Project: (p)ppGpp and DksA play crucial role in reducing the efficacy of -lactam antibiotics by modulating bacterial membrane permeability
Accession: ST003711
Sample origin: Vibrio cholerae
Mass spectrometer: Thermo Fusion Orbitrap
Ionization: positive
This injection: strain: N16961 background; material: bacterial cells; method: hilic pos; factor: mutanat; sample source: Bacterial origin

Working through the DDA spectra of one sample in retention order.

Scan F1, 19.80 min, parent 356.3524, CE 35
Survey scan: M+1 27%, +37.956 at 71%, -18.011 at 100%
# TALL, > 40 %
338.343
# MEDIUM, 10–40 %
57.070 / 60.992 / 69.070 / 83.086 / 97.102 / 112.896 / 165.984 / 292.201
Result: The ion is C22H46NO2+.
Fragment ions: 57.070 = C4H9+ | 69.070 = C5H9+ | 83.086 = C6H11+ | 97.102 = C7H13+ | 338.343 = C22H44NO+ (loss of H2O)
Ranked candidates for C22H45NO2 [M+H]+: N-butyl-12-hydroxyoctadecanamide, CCCCCCC(O)CCCCCCCCCCC(=O)NCCCC, p=9% | 2-hydroxydocosanamide, CCCCCCCCCCCCCCCCCCCCC(O)C(N)=O (in silico), p=3% | none of these, p=88%

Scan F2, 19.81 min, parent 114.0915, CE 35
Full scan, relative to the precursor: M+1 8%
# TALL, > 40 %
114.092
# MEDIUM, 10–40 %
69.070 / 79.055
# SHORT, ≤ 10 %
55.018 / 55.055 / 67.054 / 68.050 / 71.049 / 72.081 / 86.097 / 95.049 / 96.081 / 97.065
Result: The ion is C6H12NO+.
Fragment ions: 55.018 = C3H3O+ (loss of C3H9N) | 55.055 = C4H7+ (loss of C2H5NO) | 67.054 = C5H7+ (loss of CH5NO) | 68.050 = C4H6N+ (loss of C2H6O) | 69.070 = C5H9+ (loss of CH3NO) | 71.049 = C4H7O+ (loss of C2H5N) | 72.081 = C4H10N+ (loss of C2H2O) | 79.055 = C6H7+ (loss of H2O + NH3) | 86.097 = C5H12N+ (loss of CO) | 96.081 = C6H10N+ (loss of H2O) | 97.065 = C6H9O+ (loss of NH3) | 114.092 = C6H12NO+ (precursor)

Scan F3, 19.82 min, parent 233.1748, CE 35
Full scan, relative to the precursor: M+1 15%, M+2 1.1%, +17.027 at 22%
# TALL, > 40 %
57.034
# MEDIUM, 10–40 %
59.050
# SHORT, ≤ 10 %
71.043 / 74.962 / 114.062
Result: The ion is C12H25O4+.
Fragment ions: 57.034 = C3H5O+ | 59.050 = C3H7O+
Ranked candidates: Tetrapropylene glycol, CC(O)COC(C)COC(C)COC(C)CO as [M+H-H2O]+, p=5% | CC=COCC(C)OCC(C)OCC(C)O as [M+H]+, p=5% | 3-[3-(3-prop-2-enoxypropoxy)propoxy]propan-1-ol, C=CCOCCCOCCCOCCCO as [M+H]+, p=5% | CC=COC(C)COCC(C)OCC(C)O as [M+H]+ (in silico), p=4% | none of these, p=81%

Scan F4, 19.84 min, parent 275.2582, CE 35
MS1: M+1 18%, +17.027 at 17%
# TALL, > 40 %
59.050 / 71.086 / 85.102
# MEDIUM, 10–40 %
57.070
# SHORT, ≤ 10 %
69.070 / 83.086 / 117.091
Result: Ion C16H35O3+, likely [M+H]+ of C16H34O3; structure open.
Fragment ions: 57.070 = C4H9+ | 59.050 = C3H7O+ | 69.070 = C5H9+ | 71.086 = C5H11+ | 85.102 = C6H13+ | 117.091 = C6H13O2+
Ranked candidates for C16H34O3 [M+H]+: 1-(1-decoxypropan-2-yloxy)propan-2-ol, CCCCCCCCCCOCC(C)OCC(C)O, p=11% | CC(C)CCCC(C)CCOCC(C)OCC(C)O (in silico), p=8% | none of these, p=81%

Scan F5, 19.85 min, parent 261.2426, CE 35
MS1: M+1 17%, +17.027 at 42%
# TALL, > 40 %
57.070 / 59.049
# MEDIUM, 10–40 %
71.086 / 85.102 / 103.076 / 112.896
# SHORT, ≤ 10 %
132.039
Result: Ion C15H33O3+, likely [M+H]+ of C15H32O3; structure open.
Fragment ions: 57.070 = C4H9+ | 59.049 = C3H7O+ | 71.086 = C5H11+ | 85.102 = C6H13+ | 103.076 = C5H11O2+
Ranked candidates for C15H32O3 [M+H]+: 1-[2-(2-methoxyethoxy)ethoxy]decane, CCCCCCCCCCOCCOCCOC, p=45% | none of these, p=55%

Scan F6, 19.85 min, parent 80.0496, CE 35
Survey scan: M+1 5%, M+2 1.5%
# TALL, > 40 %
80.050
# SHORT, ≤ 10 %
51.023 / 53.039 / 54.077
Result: The ion is C5H6N+.
Fragment ions: 51.023 = C4H3+ (loss of CH3N) | 53.039 = C4H5+ (loss of HCN) | 80.050 = C5H6N+ (precursor)

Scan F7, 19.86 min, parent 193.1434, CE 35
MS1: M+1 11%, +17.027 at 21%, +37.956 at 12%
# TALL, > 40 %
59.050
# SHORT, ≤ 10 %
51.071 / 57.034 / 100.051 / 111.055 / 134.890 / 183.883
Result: Ion C9H21O4+, likely [M+H]+ of C9H20O4; structure open.
Fragment ions: 57.034 = C3H5O+ | 59.050 = C3H7O+
Ranked candidates for C9H20O4 [M+H]+: 2-[2-(2-hydroxypropoxy)propoxy]propan-1-ol, CC(O)COC(C)COC(C)CO, p=19% | 1-[2-(2-hydroxypropoxy)propoxy]propan-2-ol, CC(O)COCC(C)OCC(C)O, p=10% | 3-[3-(3-hydroxypropoxy)propoxy]propan-1-ol, OCCCOCCCOCCCO, p=7% | none of these, p=64%

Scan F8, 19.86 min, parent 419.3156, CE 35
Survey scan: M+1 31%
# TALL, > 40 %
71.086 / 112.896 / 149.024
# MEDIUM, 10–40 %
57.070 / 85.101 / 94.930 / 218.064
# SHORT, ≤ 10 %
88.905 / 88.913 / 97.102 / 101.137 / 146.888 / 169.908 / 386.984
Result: Ion C26H43O4+, likely [M+H]+ of C26H42O4; structure open. Likely class: Benzene and substituted derivatives.
Fragment ions: 57.070 = C4H9+ | 71.086 = C5H11+ | 85.101 = C6H13+ | 97.102 = C7H13+ | 149.024 = C8H5O3+
Ranked candidates for C26H42O4 [M+H]+: Diisononyl phthalate, CC(C)CCCCCCOC(=O)c1ccccc1C(=O)OCCCCCCC(C)C, p=30% | Bis(3,5,5-trimethylhexyl) phthalate, CC(CCOC(=O)c1ccccc1C(=O)OCCC(C)CC(C)(C)C)CC(C)(C)C, p=6% | Dinonyl phthalate, CCCCCCCCCOC(=O)c1ccccc1C(=O)OCCCCCCCCC, p=4% | Octyl decyl phthalate, CCCCCCCCCCOC(=O)c1ccccc1C(=O)OCCCCCCCC, p=3% | none of these, p=57%

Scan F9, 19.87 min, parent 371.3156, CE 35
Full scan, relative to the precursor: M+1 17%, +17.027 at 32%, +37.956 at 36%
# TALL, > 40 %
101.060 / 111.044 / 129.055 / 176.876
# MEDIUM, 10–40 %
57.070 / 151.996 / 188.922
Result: Ion C22H43O4+, likely [M+H]+ of C22H42O4; structure open.
Fragment ions: 57.070 = C4H9+ | 101.060 = C5H9O2+ | 111.044 = C6H7O2+ | 129.055 = C6H9O3+
Ranked candidates for C22H42O4 [M+H]+: Di(2-ethylhexyl) adipate, CCCCC(CC)COC(=O)CCCCC(=O)OCC(CC)CCCC, p=30% | Dioctyl adipate, CCCCCCCCOC(=O)CCCCC(=O)OCCCCCCCC, p=13% | bis(6-methylheptyl) hexanedioate, CC(C)CCCCCOC(=O)CCCCC(=O)OCCCCCC(C)C, p=4% | none of these, p=53%

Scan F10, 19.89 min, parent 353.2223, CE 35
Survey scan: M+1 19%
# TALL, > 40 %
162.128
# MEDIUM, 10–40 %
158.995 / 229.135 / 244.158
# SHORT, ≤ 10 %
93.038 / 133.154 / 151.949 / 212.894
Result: The ion is C22H29N2O2+.
Fragment ions: 162.128 = C11H16N+ | 229.135 = C14H17N2O+ | 244.158 = C15H20N2O+•

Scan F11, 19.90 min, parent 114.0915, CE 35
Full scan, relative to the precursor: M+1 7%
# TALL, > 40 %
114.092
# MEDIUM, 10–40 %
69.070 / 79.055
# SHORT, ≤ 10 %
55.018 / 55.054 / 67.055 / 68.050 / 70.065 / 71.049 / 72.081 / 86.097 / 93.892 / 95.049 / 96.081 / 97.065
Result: The ion is C6H12NO+.
Fragment ions: 55.018 = C3H3O+ (loss of C3H9N) | 55.054 = C4H7+ (loss of C2H5NO) | 67.055 = C5H7+ (loss of CH5NO) | 68.050 = C4H6N+ (loss of C2H6O) | 69.070 = C5H9+ (loss of CH3NO) | 70.065 = C4H8N+ (loss of C2H4O) | 71.049 = C4H7O+ (loss of C2H5N) | 72.081 = C4H10N+ (loss of C2H2O) | 79.055 = C6H7+ (loss of H2O + NH3) | 86.097 = C5H12N+ (loss of CO) | 96.081 = C6H10N+ (loss of H2O) | 97.065 = C6H9O+ (loss of NH3) | 114.092 = C6H12NO+ (precursor)

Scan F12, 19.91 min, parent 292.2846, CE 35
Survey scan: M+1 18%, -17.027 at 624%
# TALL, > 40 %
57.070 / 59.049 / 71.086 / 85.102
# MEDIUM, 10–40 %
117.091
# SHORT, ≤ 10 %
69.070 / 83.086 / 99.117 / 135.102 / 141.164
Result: Ion C16H38NO3+, likely [M+NH4]+ of C16H34O3; structure open.
Fragment ions: 57.070 = C4H9+ | 59.049 = C3H7O+ | 71.086 = C5H11+ | 85.102 = C6H13+ | 117.091 = C6H13O2+ | 135.102 = C6H15O3+

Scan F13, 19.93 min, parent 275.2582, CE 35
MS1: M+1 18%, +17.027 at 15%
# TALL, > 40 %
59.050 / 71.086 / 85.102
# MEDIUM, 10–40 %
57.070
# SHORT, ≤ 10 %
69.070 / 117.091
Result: Ion C16H35O3+, likely [M+H]+ of C16H34O3; structure open.
Fragment ions: 57.070 = C4H9+ | 59.050 = C3H7O+ | 69.070 = C5H9+ | 71.086 = C5H11+ | 85.102 = C6H13+ | 117.091 = C6H13O2+
Ranked candidates for C16H34O3 [M+H]+: 1-(1-decoxypropan-2-yloxy)propan-2-ol, CCCCCCCCCCOCC(C)OCC(C)O, p=11% | CC(C)CCCC(C)CCOCC(C)OCC(C)O (in silico), p=8% | none of these, p=81%

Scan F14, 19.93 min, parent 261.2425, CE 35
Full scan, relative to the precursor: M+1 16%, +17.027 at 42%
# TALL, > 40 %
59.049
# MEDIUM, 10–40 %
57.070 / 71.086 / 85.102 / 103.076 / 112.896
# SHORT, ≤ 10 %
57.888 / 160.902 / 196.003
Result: Ion C15H33O3+, likely [M+H]+ of C15H32O3; structure open.
Fragment ions: 57.070 = C4H9+ | 59.049 = C3H7O+ | 71.086 = C5H11+ | 85.102 = C6H13+ | 103.076 = C5H11O2+
Ranked candidates for C15H32O3 [M+H]+: 1-[2-(2-methoxyethoxy)ethoxy]decane, CCCCCCCCCCOCCOCCOC, p=45% | none of these, p=55%

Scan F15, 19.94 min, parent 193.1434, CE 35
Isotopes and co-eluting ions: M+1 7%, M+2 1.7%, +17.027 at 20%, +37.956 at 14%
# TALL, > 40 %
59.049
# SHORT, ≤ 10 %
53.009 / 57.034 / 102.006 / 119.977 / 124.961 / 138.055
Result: The ion is C9H21O4+.
Fragment ions: 57.034 = C3H5O+ | 59.049 = C3H7O+
Ranked candidates for C9H20O4 [M+H]+: 2-[2-(2-hydroxypropoxy)propoxy]propan-1-ol, CC(O)COC(C)COC(C)CO, p=26% | CC(CO)OCCCOCCCO (in silico), p=4% | none of these, p=70%

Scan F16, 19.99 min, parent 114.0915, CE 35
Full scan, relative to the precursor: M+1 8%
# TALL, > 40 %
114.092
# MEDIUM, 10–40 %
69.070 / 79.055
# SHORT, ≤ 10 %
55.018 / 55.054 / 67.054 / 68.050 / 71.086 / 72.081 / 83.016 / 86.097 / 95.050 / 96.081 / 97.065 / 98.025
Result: The ion is C6H12NO+.
Fragment ions: 55.018 = C3H3O+ (loss of C3H9N) | 55.054 = C4H7+ (loss of C2H5NO) | 67.054 = C5H7+ (loss of CH5NO) | 68.050 = C4H6N+ (loss of C2H6O) | 69.070 = C5H9+ (loss of CH3NO) | 71.086 = C5H11+ (loss of HNCO) | 72.081 = C4H10N+ (loss of C2H2O) | 79.055 = C6H7+ (loss of H2O + NH3) | 86.097 = C5H12N+ (loss of CO) | 96.081 = C6H10N+ (loss of H2O) | 97.065 = C6H9O+ (loss of NH3) | 114.092 = C6H12NO+ (precursor)

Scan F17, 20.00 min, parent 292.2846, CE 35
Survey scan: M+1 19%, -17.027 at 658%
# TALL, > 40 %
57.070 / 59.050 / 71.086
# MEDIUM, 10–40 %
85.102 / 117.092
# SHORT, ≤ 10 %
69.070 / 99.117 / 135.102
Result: Ion C16H38NO3+, likely [M+NH4]+ of C16H34O3; structure open.
Fragment ions: 57.070 = C4H9+ | 59.050 = C3H7O+ | 71.086 = C5H11+ | 85.102 = C6H13+ | 117.092 = C6H13O2+ | 135.102 = C6H15O3+

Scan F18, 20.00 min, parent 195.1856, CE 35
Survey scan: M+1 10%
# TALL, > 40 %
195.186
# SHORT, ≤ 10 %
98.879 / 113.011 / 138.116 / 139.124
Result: The ion is C12H23N2+.
Fragment ions: 139.124 = C8H15N2+ (loss of C4H8) | 195.186 = C12H23N2+ (precursor)

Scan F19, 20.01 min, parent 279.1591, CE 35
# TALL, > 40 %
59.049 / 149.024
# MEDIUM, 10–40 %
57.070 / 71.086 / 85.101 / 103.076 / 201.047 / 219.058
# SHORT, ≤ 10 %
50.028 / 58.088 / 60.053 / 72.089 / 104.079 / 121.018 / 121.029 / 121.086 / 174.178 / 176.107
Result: The ion is C16H23O4+.
Fragment ions: 57.070 = C4H9+ | 59.049 = C3H7O+ | 71.086 = C5H11+ | 85.101 = C6H13+ | 103.076 = C5H11O2+ | 121.029 = C7H5O2+ | 121.086 = C5H13O3+ | 149.024 = C8H5O3+
Ranked candidates for C16H22O4 [M+H]+: Octyl hydrogen phthalate, CCCCCCCCOC(=O)c1ccccc1C(=O)O, p=16% | Dibutyl phthalate, CCCCOC(=O)c1ccccc1C(=O)OCCCC, p=6% | Diisobutyl phthalate, CC(C)COC(=O)c1ccccc1C(=O)OCC(C)C, p=5% | none of these, p=73%

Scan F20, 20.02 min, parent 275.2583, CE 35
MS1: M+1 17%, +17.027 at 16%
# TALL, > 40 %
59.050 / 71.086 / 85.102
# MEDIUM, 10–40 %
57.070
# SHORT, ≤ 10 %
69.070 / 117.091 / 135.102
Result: Ion C16H35O3+, likely [M+H]+ of C16H34O3; structure open.
Fragment ions: 57.070 = C4H9+ | 59.050 = C3H7O+ | 69.070 = C5H9+ | 71.086 = C5H11+ | 85.102 = C6H13+ | 117.091 = C6H13O2+
Ranked candidates for C16H34O3 [M+H]+: 1-(1-decoxypropan-2-yloxy)propan-2-ol, CCCCCCCCCCOCC(C)OCC(C)O, p=11% | CC(C)CCCC(C)CCOCC(C)OCC(C)O (in silico), p=8% | none of these, p=81%

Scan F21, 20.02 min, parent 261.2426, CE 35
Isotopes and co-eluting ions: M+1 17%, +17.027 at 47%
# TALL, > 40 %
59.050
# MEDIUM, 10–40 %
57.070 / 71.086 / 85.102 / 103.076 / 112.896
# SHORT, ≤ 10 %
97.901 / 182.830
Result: Ion C15H33O3+, likely [M+H]+ of C15H32O3; structure open.
Fragment ions: 57.070 = C4H9+ | 59.050 = C3H7O+ | 71.086 = C5H11+ | 85.102 = C6H13+ | 103.076 = C5H11O2+
Ranked candidates for C15H32O3 [M+H]+: 1-[2-(2-methoxyethoxy)ethoxy]decane, CCCCCCCCCCOCCOCCOC, p=45% | none of these, p=55%

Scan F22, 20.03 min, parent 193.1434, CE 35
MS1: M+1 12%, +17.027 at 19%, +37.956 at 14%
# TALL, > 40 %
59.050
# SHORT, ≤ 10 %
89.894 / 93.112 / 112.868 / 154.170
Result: The ion is C9H21O4+.
Fragment ions: 59.050 = C3H7O+

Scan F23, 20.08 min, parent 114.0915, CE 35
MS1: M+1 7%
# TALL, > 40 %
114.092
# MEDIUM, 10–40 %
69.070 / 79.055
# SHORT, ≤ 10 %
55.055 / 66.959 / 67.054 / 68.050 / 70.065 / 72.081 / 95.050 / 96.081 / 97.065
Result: The ion is C6H12NO+.
Fragment ions: 55.055 = C4H7+ (loss of C2H5NO) | 67.054 = C5H7+ (loss of CH5NO) | 68.050 = C4H6N+ (loss of C2H6O) | 69.070 = C5H9+ (loss of CH3NO) | 70.065 = C4H8N+ (loss of C2H4O) | 72.081 = C4H10N+ (loss of C2H2O) | 79.055 = C6H7+ (loss of H2O + NH3) | 96.081 = C6H10N+ (loss of H2O) | 97.065 = C6H9O+ (loss of NH3) | 114.092 = C6H12NO+ (precursor)

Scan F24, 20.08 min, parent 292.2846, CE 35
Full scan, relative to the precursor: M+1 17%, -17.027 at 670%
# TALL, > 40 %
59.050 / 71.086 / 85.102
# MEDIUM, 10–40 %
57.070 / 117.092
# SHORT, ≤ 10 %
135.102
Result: Ion C16H38NO3+, likely [M+NH4]+ of C16H34O3; structure open.
Fragment ions: 57.070 = C4H9+ | 59.050 = C3H7O+ | 71.086 = C5H11+ | 85.102 = C6H13+ | 117.092 = C6H13O2+ | 135.102 = C6H15O3+

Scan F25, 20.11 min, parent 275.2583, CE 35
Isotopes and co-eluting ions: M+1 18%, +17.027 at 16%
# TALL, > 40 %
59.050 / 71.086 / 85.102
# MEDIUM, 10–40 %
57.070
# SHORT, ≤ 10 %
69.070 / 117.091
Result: Ion C16H35O3+, likely [M+H]+ of C16H34O3; structure open.
Fragment ions: 57.070 = C4H9+ | 59.050 = C3H7O+ | 69.070 = C5H9+ | 71.086 = C5H11+ | 85.102 = C6H13+ | 117.091 = C6H13O2+
Ranked candidates for C16H34O3 [M+H]+: 1-(1-decoxypropan-2-yloxy)propan-2-ol, CCCCCCCCCCOCC(C)OCC(C)O, p=11% | CC(C)CCCC(C)CCOCC(C)OCC(C)O (in silico), p=8% | none of these, p=81%

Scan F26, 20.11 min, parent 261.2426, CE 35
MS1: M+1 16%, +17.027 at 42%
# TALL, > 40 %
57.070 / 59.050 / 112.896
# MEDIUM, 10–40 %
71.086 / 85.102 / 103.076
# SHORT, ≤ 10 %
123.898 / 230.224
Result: Ion C15H33O3+, likely [M+H]+ of C15H32O3; structure open. Likely class: Organooxygen compounds.
Fragment ions: 57.070 = C4H9+ | 59.050 = C3H7O+ | 71.086 = C5H11+ | 85.102 = C6H13+ | 103.076 = C5H11O2+
Ranked candidates for C15H32O3 [M+H]+: 1-[2-(2-methoxyethoxy)ethoxy]decane, CCCCCCCCCCOCCOCCOC, p=45% | none of these, p=55%

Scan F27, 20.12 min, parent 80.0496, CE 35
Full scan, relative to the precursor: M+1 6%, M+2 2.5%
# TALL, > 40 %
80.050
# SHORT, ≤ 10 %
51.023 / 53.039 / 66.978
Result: The ion is C5H6N+.
Fragment ions: 51.023 = C4H3+ (loss of CH3N) | 53.039 = C4H5+ (loss of HCN) | 80.050 = C5H6N+ (precursor)

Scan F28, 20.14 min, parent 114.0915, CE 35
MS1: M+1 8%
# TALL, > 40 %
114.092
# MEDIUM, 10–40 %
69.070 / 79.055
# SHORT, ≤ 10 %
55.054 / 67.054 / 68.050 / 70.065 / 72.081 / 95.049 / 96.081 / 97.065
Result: The ion is C6H12NO+.
Fragment ions: 55.054 = C4H7+ (loss of C2H5NO) | 67.054 = C5H7+ (loss of CH5NO) | 68.050 = C4H6N+ (loss of C2H6O) | 69.070 = C5H9+ (loss of CH3NO) | 70.065 = C4H8N+ (loss of C2H4O) | 72.081 = C4H10N+ (loss of C2H2O) | 79.055 = C6H7+ (loss of H2O + NH3) | 96.081 = C6H10N+ (loss of H2O) | 97.065 = C6H9O+ (loss of NH3) | 114.092 = C6H12NO+ (precursor)

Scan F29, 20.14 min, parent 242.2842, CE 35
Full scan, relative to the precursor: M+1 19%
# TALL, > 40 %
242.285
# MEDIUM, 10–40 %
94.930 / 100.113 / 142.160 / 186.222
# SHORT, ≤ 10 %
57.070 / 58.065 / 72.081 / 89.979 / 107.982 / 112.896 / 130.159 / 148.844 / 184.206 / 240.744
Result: [M]+ of C16H36N: Tetrabutylammonium, CCCC[N+](CCCC)(CCCC)CCCC.
Fragment ions: 57.070 = C4H9+ from *CCCC | 58.065 = C3H8N+ | 72.081 = C4H10N+ | 100.113 = C6H14N+ | 130.159 = C8H20N+ | 142.160 = C9H20N+ | 184.206 = C12H26N+ (loss of C4H10) | 186.222 = C12H28N+ (loss of C4H8) | 242.285 = C16H36N+ (precursor)
Ranked candidates for C16H36N [M]+: Tetrabutylammonium, CCCC[N+](CCCC)(CCCC)CCCC, p=93% | none of these, p=7%
